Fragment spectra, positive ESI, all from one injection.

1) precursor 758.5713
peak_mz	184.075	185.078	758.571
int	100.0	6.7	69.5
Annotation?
Lipid: PC 34:2 (C42H80NO8P, [M+H]+). Sum composition; the individual chains are not resolved. It comes off at 12.1 min.

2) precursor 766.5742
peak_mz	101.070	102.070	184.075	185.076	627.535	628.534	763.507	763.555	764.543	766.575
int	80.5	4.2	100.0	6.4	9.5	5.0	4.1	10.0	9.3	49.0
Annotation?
Lipid: PC O-36:5 (C44H80NO7P, [M+H]+). It comes off at 12.2 min.
Peak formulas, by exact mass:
  627.535 C41H71O4+
  628.534 C40H70NO4+
  766.575 C44H81NO7P+ precursor

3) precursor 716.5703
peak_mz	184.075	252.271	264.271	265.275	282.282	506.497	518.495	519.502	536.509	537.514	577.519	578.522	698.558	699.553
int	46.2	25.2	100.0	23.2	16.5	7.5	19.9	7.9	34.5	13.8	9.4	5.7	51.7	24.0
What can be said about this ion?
Level 3: C40H77NO9 | [M+H]+ | HexCer 34:1;O3 or isomer. Only the total of carbons and double bonds is known. It comes off at 12.3 min.
Peak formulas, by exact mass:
  184.075 C12H10NO+
  252.271 C17H34N+
  264.271 C18H34N+
  282.282 C18H36NO+
  506.497 C33H64NO2+
  536.509 C34H66NO3+

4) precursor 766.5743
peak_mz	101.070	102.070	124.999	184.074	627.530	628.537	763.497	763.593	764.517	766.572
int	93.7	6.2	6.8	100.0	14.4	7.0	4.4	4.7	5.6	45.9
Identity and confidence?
Level 3: PC O-36:5 | C44H80NO7P | [M+H]+. Sum composition; the individual chains are not resolved. It comes off at 12.1 min.
Peak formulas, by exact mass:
  124.999 C2H6O4P+
  184.074 C5H15NO4P+
  766.572 C44H81NO7P+ precursor

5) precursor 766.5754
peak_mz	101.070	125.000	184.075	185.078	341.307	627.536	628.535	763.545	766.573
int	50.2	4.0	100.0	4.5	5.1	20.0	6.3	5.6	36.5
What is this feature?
ether phosphatidylcholine; PC O-36:5; C44H80NO7P; [M+H]+. It comes off at 11.9 min.
Peak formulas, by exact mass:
  125.000 C2H6O4P+
  341.307 C21H41O3+
  627.536 C41H71O4+
  628.535 C40H70NO4+
  766.573 C44H81NO7P+ precursor

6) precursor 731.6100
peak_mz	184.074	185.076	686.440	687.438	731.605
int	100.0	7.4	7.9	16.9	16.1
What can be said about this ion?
Lipid: SM 36:1;O2 (C41H83N2O6P, [M+H]+). Only the total of carbons and double bonds is known. It comes off at 12.2 min.
Peak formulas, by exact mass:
  184.074 C5H15NO4P+
  731.605 C41H84N2O6P+ precursor

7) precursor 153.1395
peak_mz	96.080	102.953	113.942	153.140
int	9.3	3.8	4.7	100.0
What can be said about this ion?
The ion is C9H17N2+. (p = 0.92). It comes off at 11.9 min.
Peak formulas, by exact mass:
  96.080 C6H10N+ (C3H7N lost)
  153.140 C9H17N2+ precursor

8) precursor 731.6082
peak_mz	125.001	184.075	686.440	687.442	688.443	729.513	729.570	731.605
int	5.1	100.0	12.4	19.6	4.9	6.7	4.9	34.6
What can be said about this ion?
Level 3: SM 36:1;O2 | C41H83N2O6P | [M+H]+. It comes off at 12.2 min.
Peak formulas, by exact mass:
  125.001 C2H6O4P+
  731.605 C41H84N2O6P+ precursor

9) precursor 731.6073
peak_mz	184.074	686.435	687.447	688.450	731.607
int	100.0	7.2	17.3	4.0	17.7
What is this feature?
sphingomyelin; SM 36:1;O2; C41H83N2O6P; [M+H]+. It comes off at 12.1 min.
Peak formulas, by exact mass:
  184.074 C5H15NO4P+
  731.607 C41H84N2O6P+ precursor

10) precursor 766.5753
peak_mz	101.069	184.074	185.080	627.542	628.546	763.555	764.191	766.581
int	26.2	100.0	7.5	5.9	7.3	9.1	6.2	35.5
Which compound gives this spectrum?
ether phosphatidylcholine; PC O-36:5; C44H80NO7P; [M+H]+. It comes off at 12.2 min.
Peak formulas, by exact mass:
  184.074 C5H15NO4P+
  766.581 C44H81NO7P+ precursor

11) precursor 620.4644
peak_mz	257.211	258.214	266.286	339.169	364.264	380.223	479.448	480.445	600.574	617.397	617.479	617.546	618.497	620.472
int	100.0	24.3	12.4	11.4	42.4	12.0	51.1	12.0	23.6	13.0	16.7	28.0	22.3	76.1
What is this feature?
C33H67NO7P+; most likely C33H66NO7P as [M+H]+. No structure assigned. (p = 0.94). It comes off at 12.3 min.
Peak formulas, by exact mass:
  257.211 C15H29O3+
  266.286 C18H36N+
  364.264 C18H39NO4P+
  380.223 C17H35NO6P+
  479.448 C31H59O3+
  480.445 C30H58NO3+
  620.472 C33H67NO7P+ precursor

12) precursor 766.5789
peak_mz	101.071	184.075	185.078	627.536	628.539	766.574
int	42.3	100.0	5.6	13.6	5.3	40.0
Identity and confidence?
[M+H]+ of PC O-36:5, C44H80NO7P (rule-based lipid annotation). It comes off at 12.0 min.
Peak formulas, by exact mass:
  627.536 C41H71O4+
  766.574 C44H81NO7P+ precursor

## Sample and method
Organism or sample type: Mus musculus
MS platform: maXis
Preparation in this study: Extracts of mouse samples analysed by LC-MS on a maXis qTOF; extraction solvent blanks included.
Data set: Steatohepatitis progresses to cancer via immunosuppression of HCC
